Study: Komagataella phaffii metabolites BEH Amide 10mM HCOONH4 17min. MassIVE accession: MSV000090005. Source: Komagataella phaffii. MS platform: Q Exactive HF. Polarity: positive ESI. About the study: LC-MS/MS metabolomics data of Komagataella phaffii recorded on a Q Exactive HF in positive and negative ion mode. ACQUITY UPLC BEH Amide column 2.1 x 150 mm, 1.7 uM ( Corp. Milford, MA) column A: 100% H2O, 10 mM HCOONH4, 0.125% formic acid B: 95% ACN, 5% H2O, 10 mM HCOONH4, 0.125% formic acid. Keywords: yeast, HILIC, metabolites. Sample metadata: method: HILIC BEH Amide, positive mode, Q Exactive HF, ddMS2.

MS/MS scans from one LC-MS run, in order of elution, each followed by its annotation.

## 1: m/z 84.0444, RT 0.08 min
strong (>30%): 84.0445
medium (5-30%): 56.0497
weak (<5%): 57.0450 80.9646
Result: Likely formula C4H5NO ([M+H]+, ion C4H6NO+).
Structure candidates for C4H5NO [M+H]+, most likely first: 0.06 allyl isocyanate, C=CCN=C=O; 0.04 3-methylideneazetidin-2-one, C=C1CNC1=O; 0.90 not listed
Peak assignments: 84.0445 = C4H6NO+ (precursor); 56.0497 = C3H6N+ loss of CO

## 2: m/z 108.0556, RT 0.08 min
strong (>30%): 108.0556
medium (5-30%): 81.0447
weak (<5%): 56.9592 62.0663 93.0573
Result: Likely formula C5H5N3 ([M+H]+, ion C5H6N3+).
Structure candidates for C5H5N3 [M+H]+, most likely first: 0.14 2-(1H-imidazol-5-yl)acetonitrile, N#CCc1cnc[nH]1; 0.86 not listed
Peak assignments: 108.0556 = C5H6N3+ (precursor); 81.0447 = C4H5N2+ loss of HCN

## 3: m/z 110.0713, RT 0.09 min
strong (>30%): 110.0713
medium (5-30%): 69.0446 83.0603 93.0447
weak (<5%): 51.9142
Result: The ion is C5H8N3+.
Peak assignments: 110.0713 = C5H8N3+ (precursor); 93.0447 = C5H5N2+ loss of NH3; 83.0603 = C4H7N2+ loss of HCN; 69.0446 = C3H5N2+ loss of C2H3N

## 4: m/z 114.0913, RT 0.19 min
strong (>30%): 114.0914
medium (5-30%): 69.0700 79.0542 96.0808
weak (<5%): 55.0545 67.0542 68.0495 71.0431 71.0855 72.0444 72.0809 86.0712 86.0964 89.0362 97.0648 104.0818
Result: The ion is C6H12NO+.
Peak assignments: 114.0914 = C6H12NO+ (precursor); 97.0648 = C6H9O+ loss of NH3; 96.0808 = C6H10N+ loss of H2O; 86.0964 = C5H12N+ loss of CO; 79.0542 = C6H7+ loss of H2O + NH3; 72.0809 = C4H10N+ loss of C2H2O; 72.0444 = C3H6NO+ loss of C3H6; 71.0855 = C5H11+ loss of HNCO; 69.0700 = C5H9+ loss of CH3NO; 68.0495 = C4H6N+ loss of C2H6O; 67.0542 = C5H7+ loss of CH5NO; 55.0545 = C4H7+ loss of C2H5NO

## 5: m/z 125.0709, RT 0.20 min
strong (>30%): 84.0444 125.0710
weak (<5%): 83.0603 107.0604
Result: The ion is C6H9N2O+.
Peak assignments: 125.0710 = C6H9N2O+ (precursor); 107.0604 = C6H7N2+ loss of H2O; 84.0444 = C4H6NO+ loss of C2H3N; 83.0603 = C4H7N2+ loss of C2H2O

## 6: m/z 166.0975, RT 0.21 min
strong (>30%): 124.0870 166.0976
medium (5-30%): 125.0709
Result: Likely formula C8H11N3O ([M+H]+, ion C8H12N3O+). Likely class: Organonitrogen compounds.
Structure candidates for C8H11N3O [M+H]+, most likely first: 0.05 N-(4,6-dimethylpyrimidin-2-yl)acetamide, CC(=O)Nc1nc(C)cc(C)n1; 0.05 N-(2,5-dimethylpyrimidin-4-yl)acetamide, CC(=O)Nc1nc(C)ncc1C (in silico); 0.90 not listed
Peak assignments: 166.0976 = C8H12N3O+ (precursor); 125.0709 = C6H9N2O+ loss of C2H3N; 124.0870 = C6H10N3+ loss of C2H2O

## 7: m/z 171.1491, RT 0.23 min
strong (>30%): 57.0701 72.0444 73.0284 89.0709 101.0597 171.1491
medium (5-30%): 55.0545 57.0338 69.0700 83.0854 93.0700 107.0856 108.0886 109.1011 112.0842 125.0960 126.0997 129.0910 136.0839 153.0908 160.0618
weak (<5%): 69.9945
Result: Likely formula C9H18N2O ([M+H]+, ion C9H19N2O+).
Structure candidates for C9H18N2O [M+H]+, most likely first: 0.27 3-Cyclohexyl-1,1-dimethylurea, CN(C)C(=O)NC1CCCCC1; 0.05 N,N,4,4,6-pentamethyl-5,6-dihydro-1,3-oxazin-2-amine, CC1CC(C)(C)N=C(N(C)C)O1; 0.68 not listed
Peak assignments: 171.1491 = C9H19N2O+ (precursor); 125.0960 = C8H13O+ loss of CH6N2; 109.1011 = C8H13+ loss of CH6N2O; 107.0856 = C8H11+ loss of CH8N2O; 93.0700 = C7H9+ loss of C2H10N2O; 89.0709 = C3H9N2O+ loss of C6H10; 83.0854 = C6H11+ loss of C3H8N2O; 72.0444 = C3H6NO+ loss of C6H13N; 69.0700 = C5H9+; 57.0701 = C4H9+; 57.0338 = C3H5O+; 55.0545 = C4H7+

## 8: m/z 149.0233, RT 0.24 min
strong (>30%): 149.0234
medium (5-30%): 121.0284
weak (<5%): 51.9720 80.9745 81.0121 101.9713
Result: The ion is C8H5O3+.
Peak assignments: 149.0234 = C8H5O3+ (precursor); 121.0284 = C7H5O2+ loss of CO

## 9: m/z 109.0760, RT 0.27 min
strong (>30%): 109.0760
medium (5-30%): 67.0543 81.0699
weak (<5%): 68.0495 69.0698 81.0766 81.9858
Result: Likely formula C6H8N2 ([M+H]+, ion C6H9N2+). Likely class: Diazines.
Structure candidates for C6H8N2 [M+H]+, most likely first: 0.18 2,6-dimethylpyrazine, Cc1cncc(C)n1; 0.07 2,4-dimethylpyrimidine, Cc1ccnc(C)n1; 0.06 2,5-dimethylpyrazine, Cc1cnc(C)cn1; 0.03 2,3-dimethylpyrazine, Cc1nccnc1C; 0.66 not listed
Peak assignments: 109.0760 = C6H9N2+ (precursor); 69.0698 = C5H9+ loss of CN2; 68.0495 = C4H6N+ loss of C2H3N; 67.0543 = C5H7+ loss of CH2N2

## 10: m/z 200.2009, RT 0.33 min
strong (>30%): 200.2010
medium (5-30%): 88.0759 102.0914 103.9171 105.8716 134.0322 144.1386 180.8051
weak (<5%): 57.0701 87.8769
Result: Likely formula C12H25NO ([M+H]+, ion C12H26NO+).
Structure candidates for C12H25NO [M+H]+, most likely first: 0.44 Dodecanamide, CCCCCCCCCCCC(N)=O; 0.56 not listed
Peak assignments: 200.2010 = C12H26NO+ (precursor); 144.1386 = C8H18NO+ loss of C4H8; 102.0914 = C5H12NO+ loss of C7H14; 88.0759 = C4H10NO+; 57.0701 = C4H9+

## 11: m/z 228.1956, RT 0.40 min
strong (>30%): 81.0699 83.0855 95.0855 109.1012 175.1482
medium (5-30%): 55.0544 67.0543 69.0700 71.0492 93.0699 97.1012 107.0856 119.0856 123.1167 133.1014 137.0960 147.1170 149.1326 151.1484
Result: The ion is C13H26NO2+.
Peak assignments: 175.1482 = C13H19+ loss of 2 H2O + NH3; 151.1484 = C11H19+ loss of C2H7NO2; 149.1326 = C11H17+ loss of C2H9NO2; 147.1170 = C11H15+ loss of C2H11NO2; 133.1014 = C10H13+ loss of C3H13NO2; 123.1167 = C9H15+; 119.0856 = C9H11+; 109.1012 = C8H13+; 107.0856 = C8H11+; 97.1012 = C7H13+; 95.0855 = C7H11+; 93.0699 = C7H9+; 83.0855 = C6H11+; 81.0699 = C6H9+; 71.0492 = C4H7O+; 69.0700 = C5H9+; 67.0543 = C5H7+; 55.0544 = C4H7+

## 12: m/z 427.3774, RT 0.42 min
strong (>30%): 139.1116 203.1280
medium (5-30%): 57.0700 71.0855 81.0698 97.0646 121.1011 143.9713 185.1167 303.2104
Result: Likely formula C26H50O4 ([M+H]+, ion C26H51O4+). Likely class: Fatty Acyls.
Structure candidates for C26H50O4 [M+H]+, most likely first: 0.30 bis (2ethylhexyl) sebacate, CCCCC(CC)COC(=O)CCCCCCCCC(=O)OCC(CC)CCCC; 0.15 Dioctyl sebacate, CCCCCCCCOC(=O)CCCCCCCCC(=O)OCCCCCCCC; 0.05 bis(6-methylheptyl) decanedioate, CC(C)CCCCCOC(=O)CCCCCCCCC(=O)OCCCCCC(C)C; 0.03 bis(2,2,4-trimethylpentyl) decanedioate, CC(C)CC(C)(C)COC(=O)CCCCCCCCC(=O)OCC(C)(C)CC(C)C; 0.47 not listed
Peak assignments: 203.1280 = C10H19O4+; 185.1167 = C10H17O3+; 139.1116 = C9H15O+; 121.1011 = C9H13+; 97.0646 = C6H9O+; 81.0698 = C6H9+; 71.0855 = C5H11+; 57.0700 = C4H9+

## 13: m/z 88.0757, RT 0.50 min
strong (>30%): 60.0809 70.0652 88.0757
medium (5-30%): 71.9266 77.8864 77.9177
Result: Likely formula C4H9NO ([M+H]+, ion C4H10NO+).
Structure candidates for C4H9NO [M+H]+, most likely first: 0.18 Morpholine, C1COCCN1; 0.11 3-aminobut-3-en-2-ol, C=C(N)C(C)O; 0.06 2-(1-Aziridinyl)ethanol, OCCN1CC1; 0.65 not listed
Peak assignments: 88.0757 = C4H10NO+ (precursor); 70.0652 = C4H8N+ loss of H2O; 60.0809 = C3H10N+ loss of CO

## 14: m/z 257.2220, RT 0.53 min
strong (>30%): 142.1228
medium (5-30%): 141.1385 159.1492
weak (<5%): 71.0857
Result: Likely formula C14H28N2O2 ([M+H]+, ion C14H29N2O2+). Likely class: Fatty Acyls.
Structure candidates for C14H28N2O2 [M+H]+, most likely first: 0.20 N-[2-(hexanoylamino)ethyl]hexanamide, CCCCCC(=O)NCCNC(=O)CCCCC; 0.06 2-ethyl-N-[2-(2-ethylbutanoylamino)ethyl]butanamide, CCC(CC)C(=O)NCCNC(=O)C(CC)CC; 0.74 not listed
Peak assignments: 159.1492 = C8H19N2O+ loss of C6H10O; 142.1228 = C8H16NO+; 141.1385 = C8H17N2+; 71.0857 = C5H11+

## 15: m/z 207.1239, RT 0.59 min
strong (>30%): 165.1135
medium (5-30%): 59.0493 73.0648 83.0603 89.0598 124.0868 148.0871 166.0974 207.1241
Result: The ion is C10H15N4O+.
Peak assignments: 207.1241 = C10H15N4O+ (precursor); 166.0974 = C8H12N3O+ loss of C2H3N; 165.1135 = C8H13N4+ loss of C2H2O; 148.0871 = C8H10N3+ loss of C2H5NO; 124.0868 = C6H10N3+ loss of C4H5NO; 83.0603 = C4H7N2+; 73.0648 = C4H9O+; 59.0493 = C3H7O+

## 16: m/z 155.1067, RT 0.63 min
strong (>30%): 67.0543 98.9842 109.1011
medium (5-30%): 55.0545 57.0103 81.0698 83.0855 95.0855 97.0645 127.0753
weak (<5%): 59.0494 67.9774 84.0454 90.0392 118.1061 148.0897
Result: Likely formula C9H14O2 ([M+H]+, ion C9H15O2+).
Peak assignments: 127.0753 = C7H11O2+ loss of C2H4; 109.1011 = C8H13+ loss of CH2O2; 97.0645 = C6H9O+ loss of C3H6O; 95.0855 = C7H11+ loss of C2H4O2; 83.0855 = C6H11+ loss of C3H4O2; 81.0698 = C6H9+ loss of C3H6O2; 67.0543 = C5H7+ loss of C4H8O2; 59.0494 = C3H7O+ loss of C6H8O; 55.0545 = C4H7+

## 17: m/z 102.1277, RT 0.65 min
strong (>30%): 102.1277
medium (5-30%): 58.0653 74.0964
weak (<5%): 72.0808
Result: Likely formula C6H15N ([M+H]+, ion C6H16N+). Likely class: Organonitrogen compounds.
Structure candidates for C6H15N [M+H]+, most likely first: 0.45 Triethylamine, CCN(CC)CC; 0.55 not listed
Peak assignments: 102.1277 = C6H16N+ (precursor); 74.0964 = C4H12N+ loss of C2H4; 72.0808 = C4H10N+ loss of C2H6; 58.0653 = C3H8N+ loss of C3H8

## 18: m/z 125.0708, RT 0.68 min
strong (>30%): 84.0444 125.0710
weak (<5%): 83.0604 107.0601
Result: The ion is C6H9N2O+.
Peak assignments: 125.0710 = C6H9N2O+ (precursor); 107.0601 = C6H7N2+ loss of H2O; 84.0444 = C4H6NO+ loss of C2H3N; 83.0604 = C4H7N2+ loss of C2H2O

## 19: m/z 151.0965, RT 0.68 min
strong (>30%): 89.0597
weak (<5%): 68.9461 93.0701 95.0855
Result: Likely formula C6H14O4 ([M+H]+, ion C6H15O4+). Likely class: Organooxygen compounds.
Structure candidates for C6H14O4 [M+H]+, most likely first: 0.49 Triethylene glycol, OCCOCCOCCO; 0.51 not listed
Peak assignments: 89.0597 = C4H9O2+ loss of C2H6O2

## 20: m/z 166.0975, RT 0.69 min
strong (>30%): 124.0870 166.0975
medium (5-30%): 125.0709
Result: Likely formula C8H11N3O ([M+H]+, ion C8H12N3O+). Likely class: Organonitrogen compounds.
Structure candidates for C8H11N3O [M+H]+, most likely first: 0.05 N-(4,6-dimethylpyrimidin-2-yl)acetamide, CC(=O)Nc1nc(C)cc(C)n1; 0.05 N-(2,5-dimethylpyrimidin-4-yl)acetamide, CC(=O)Nc1nc(C)ncc1C (in silico); 0.90 not listed
Peak assignments: 166.0975 = C8H12N3O+ (precursor); 125.0709 = C6H9N2O+ loss of C2H3N; 124.0870 = C6H10N3+ loss of C2H2O

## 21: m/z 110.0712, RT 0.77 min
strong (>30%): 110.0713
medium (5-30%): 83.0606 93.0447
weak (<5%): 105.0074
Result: Likely formula C5H7N3 ([M+H]+, ion C5H8N3+).
Peak assignments: 110.0713 = C5H8N3+ (precursor); 93.0447 = C5H5N2+ loss of NH3; 83.0606 = C4H7N2+ loss of HCN

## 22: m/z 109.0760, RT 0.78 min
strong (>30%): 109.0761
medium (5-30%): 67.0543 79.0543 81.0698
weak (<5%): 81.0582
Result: The ion is C6H9N2+.
Structure candidates for C6H8N2 [M+H]+, most likely first: 0.13 2,5-dimethylpyrazine, Cc1cnc(C)cn1; 0.06 p-Phenylenediamine, Nc1ccc(N)cc1; 0.81 not listed
Peak assignments: 109.0761 = C6H9N2+ (precursor); 67.0543 = C5H7+ loss of CH2N2

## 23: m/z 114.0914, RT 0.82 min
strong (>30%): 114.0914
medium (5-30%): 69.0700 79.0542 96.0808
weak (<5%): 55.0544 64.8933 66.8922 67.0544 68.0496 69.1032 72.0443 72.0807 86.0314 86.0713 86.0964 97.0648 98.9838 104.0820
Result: The ion is C6H12NO+.
Peak assignments: 114.0914 = C6H12NO+ (precursor); 97.0648 = C6H9O+ loss of NH3; 96.0808 = C6H10N+ loss of H2O; 86.0964 = C5H12N+ loss of CO; 79.0542 = C6H7+ loss of H2O + NH3; 72.0807 = C4H10N+ loss of C2H2O; 72.0443 = C3H6NO+ loss of C3H6; 69.0700 = C5H9+ loss of CH3NO; 68.0496 = C4H6N+ loss of C2H6O; 67.0544 = C5H7+ loss of CH5NO; 55.0544 = C4H7+ loss of C2H5NO

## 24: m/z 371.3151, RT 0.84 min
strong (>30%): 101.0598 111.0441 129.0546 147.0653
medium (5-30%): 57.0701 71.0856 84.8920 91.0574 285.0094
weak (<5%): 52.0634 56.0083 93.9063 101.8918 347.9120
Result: Formula C22H42O4, ion [M+H]+. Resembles Di(2-ethylhexyl) adipate (CCCCC(CC)COC(=O)CCCCC(=O)OCC(CC)CCCC) but not peak for peak; possibly an isomer. (Fatty Acyls).
Peak assignments: 147.0653 = C6H11O4+; 129.0546 = C6H9O3+; 111.0441 = C6H7O2+; 101.0598 = C5H9O2+; 71.0856 = C5H11+; 57.0701 = C4H9+

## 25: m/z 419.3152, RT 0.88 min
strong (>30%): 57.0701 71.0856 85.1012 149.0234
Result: Level 4: C26H43O4+.
Peak assignments: 149.0234 = C8H5O3+; 85.1012 = C6H13+; 71.0856 = C5H11+; 57.0701 = C4H9+
